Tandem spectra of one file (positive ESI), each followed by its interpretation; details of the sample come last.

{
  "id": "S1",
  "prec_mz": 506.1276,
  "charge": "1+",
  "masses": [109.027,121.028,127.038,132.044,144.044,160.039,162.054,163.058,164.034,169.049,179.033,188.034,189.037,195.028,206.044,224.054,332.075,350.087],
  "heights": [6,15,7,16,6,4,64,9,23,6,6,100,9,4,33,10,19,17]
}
Ion C23H24NO12+, likely [M+H]+ of C23H23NO12; structure open. Class: Organooxygen compounds. Eluted at 1.6 min.
Fragment ions: m/z 350.087 C16H16NO8+ | m/z 332.075 C16H14NO7+ | m/z 224.054 C10H10NO5+ | m/z 206.044 C10H8NO4+ | m/z 195.028 C9H7O5+ | m/z 188.034 C10H6NO3+ | m/z 179.033 C9H7O4+ | m/z 169.049 C8H9O4+ | m/z 164.034 C8H6NO3+ | m/z 162.054 C9H8NO2+ | m/z 160.039 C9H6NO2+ | m/z 144.044 C9H6NO+ | m/z 132.044 C8H6NO+ | m/z 127.038 C6H7O3+ | m/z 121.028 C7H5O2+ | m/z 109.027 C6H5O2+

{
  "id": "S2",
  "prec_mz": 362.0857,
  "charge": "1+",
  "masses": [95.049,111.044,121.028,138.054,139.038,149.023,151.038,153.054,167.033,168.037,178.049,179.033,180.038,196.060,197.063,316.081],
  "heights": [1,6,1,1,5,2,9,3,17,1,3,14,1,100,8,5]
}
The ion is C17H16NO8+. Eluted at 1.7 min.
Fragment ions: m/z 316.081 C16H14NO6+ (CH2O2 lost) | m/z 196.060 C9H10NO4+ | m/z 179.033 C9H7O4+ | m/z 167.033 C8H7O4+ | m/z 151.038 C8H7O3+ | m/z 139.038 C7H7O3+ | m/z 111.044 C6H7O2+

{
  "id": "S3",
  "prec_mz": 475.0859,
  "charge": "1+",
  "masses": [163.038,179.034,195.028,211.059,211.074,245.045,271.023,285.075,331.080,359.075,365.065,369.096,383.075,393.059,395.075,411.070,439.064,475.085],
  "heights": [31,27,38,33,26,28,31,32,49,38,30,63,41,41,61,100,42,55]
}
The ion is C22H19O12+. Eluted at 1.8 min.
Fragment ions: m/z 475.085 precursor | m/z 439.064 C22H15O10+ (2 H2O lost) | m/z 411.070 C21H15O9+ (CH2O2 + H2O lost) | m/z 395.075 C21H15O8+ (CH4O4 lost) | m/z 393.059 C21H13O8+ (CH6O4 lost) | m/z 383.075 C20H15O8+ (C2H4O4 lost) | m/z 369.096 C20H17O7+ | m/z 365.065 C20H13O7+ | m/z 359.075 C18H15O8+ | m/z 331.080 C17H15O7+ | m/z 285.075 C16H13O5+ | m/z 211.074 C14H11O2+ | m/z 211.059 C10H11O5+ | m/z 195.028 C9H7O5+ | m/z 179.034 C9H7O4+ | m/z 163.038 C9H7O3+

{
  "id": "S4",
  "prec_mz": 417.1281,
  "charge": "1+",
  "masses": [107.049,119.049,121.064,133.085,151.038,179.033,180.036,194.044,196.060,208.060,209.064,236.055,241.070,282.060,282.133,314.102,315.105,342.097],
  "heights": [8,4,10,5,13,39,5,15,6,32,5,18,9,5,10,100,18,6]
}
Ion C20H21N2O8+, likely [M+H]+ of C20H20N2O8; structure open. Class: Carboxylic acids and derivatives. Eluted at 2.1 min.
Fragment ions: m/z 342.097 C18H16NO6+ (C2H5NO2 lost) | m/z 314.102 C17H16NO5+ | m/z 282.060 C12H12NO7+ | m/z 241.070 C11H13O6+ | m/z 236.055 C11H10NO5+ | m/z 208.060 C10H10NO4+ | m/z 196.060 C9H10NO4+ | m/z 194.044 C9H8NO4+ | m/z 179.033 C9H7O4+ | m/z 151.038 C8H7O3+ | m/z 133.085 C6H13O3+ | m/z 121.064 C8H9O+ | m/z 119.049 C8H7O+ | m/z 107.049 C7H7O+

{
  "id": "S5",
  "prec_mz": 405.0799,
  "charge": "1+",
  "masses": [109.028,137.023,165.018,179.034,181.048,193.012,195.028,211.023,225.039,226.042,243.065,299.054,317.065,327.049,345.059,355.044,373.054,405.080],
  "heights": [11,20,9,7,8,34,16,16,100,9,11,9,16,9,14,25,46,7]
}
Ion C19H17O10+, likely [M+H]+ of C19H16O10; structure open. Eluted at 2.4 min.
Fragment ions: m/z 405.080 precursor | m/z 373.054 C18H13O9+ (CH4O lost) | m/z 355.044 C18H11O8+ (CH6O2 lost) | m/z 345.059 C17H13O8+ (C2H4O2 lost) | m/z 327.049 C17H11O7+ (C2H6O3 lost) | m/z 317.065 C16H13O7+ (C3H4O3 lost) | m/z 299.054 C16H11O6+ | m/z 243.065 C14H11O4+ | m/z 225.039 C10H9O6+ | m/z 211.023 C9H7O6+ | m/z 195.028 C9H7O5+ | m/z 193.012 C9H5O5+ | m/z 181.048 C9H9O4+ | m/z 179.034 C9H7O4+ | m/z 165.018 C8H5O4+ | m/z 137.023 C7H5O3+ | m/z 109.028 C6H5O2+

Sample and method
Source given for the study: culture-fungus
MS platform: maXis
Material: fungal culture extract on rice medium
Medium: rice
Method: maXis QTOF LC-MS
Title: Deep Sea Marine Fungus VLC Fractions
Keywords: Fungus, Marine, Solid media, Extracts
